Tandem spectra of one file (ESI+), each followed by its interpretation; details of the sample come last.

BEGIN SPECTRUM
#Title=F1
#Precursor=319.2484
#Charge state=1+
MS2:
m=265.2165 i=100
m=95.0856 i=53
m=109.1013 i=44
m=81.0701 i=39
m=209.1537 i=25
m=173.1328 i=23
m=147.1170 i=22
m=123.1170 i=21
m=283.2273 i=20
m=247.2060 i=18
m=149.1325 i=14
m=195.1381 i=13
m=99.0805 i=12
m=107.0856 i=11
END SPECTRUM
C17H35O5+; most likely C17H34O5 as [M+H]+. No structure assigned. Class: Fatty Acyls. RT = 202 s.
Assigned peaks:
  283.2273 C17H31O3+ (loss of 2 H2O)
  265.2165 C17H29O2+ (loss of 3 H2O)
  247.2060 C17H27O+ (loss of H8O4)
  173.1328 C13H17+
  149.1325 C11H17+
  147.1170 C11H15+
  123.1170 C9H15+
  109.1013 C8H13+
  107.0856 C8H11+
  99.0805 C6H11O+
  95.0856 C7H11+
  81.0701 C6H9+

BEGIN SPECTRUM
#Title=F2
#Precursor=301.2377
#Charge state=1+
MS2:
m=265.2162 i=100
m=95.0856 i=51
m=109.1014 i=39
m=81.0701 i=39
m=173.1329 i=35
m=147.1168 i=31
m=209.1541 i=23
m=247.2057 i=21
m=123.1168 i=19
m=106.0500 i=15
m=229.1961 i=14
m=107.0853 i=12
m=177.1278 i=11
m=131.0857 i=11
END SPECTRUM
C17H33O4+; most likely C17H32O4 as [M+H]+. No structure assigned. RT = 201 s.
Assigned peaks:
  265.2162 C17H29O2+ (loss of 2 H2O)
  247.2057 C17H27O+ (loss of 3 H2O)
  229.1961 C17H25+ (loss of H8O4)
  147.1168 C11H15+
  131.0857 C10H11+
  123.1168 C9H15+
  109.1014 C8H13+
  107.0853 C8H11+
  95.0856 C7H11+
  81.0701 C6H9+

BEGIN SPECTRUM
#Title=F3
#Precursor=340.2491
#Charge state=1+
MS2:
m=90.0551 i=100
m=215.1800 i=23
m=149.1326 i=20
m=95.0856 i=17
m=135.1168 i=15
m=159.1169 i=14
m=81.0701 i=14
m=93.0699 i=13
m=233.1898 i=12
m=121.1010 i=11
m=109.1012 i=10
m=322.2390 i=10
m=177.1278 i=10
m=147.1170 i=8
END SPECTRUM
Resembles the [M+H]+ spectrum of FA 16:2 amide of alanine (m/z 324.2533); the precursor differs by +O. 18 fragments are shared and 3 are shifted. So [M+H]+ of C19H33NO4. The link is tentative. RT = 210 s.
Assigned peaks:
  233.1898 C16H25O+
  177.1278 C12H17O+
  149.1326 C11H17+
  147.1170 C11H15+
  135.1168 C10H15+
  121.1010 C9H13+
  109.1012 C8H13+
  95.0856 C7H11+
  93.0699 C7H9+
  90.0551 C3H8NO2+
  81.0701 C6H9+

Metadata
Sample origin: Bacillus subtilis
Instrument: Q Exactive
Dataset: Bacillus-Fungus interaction IV
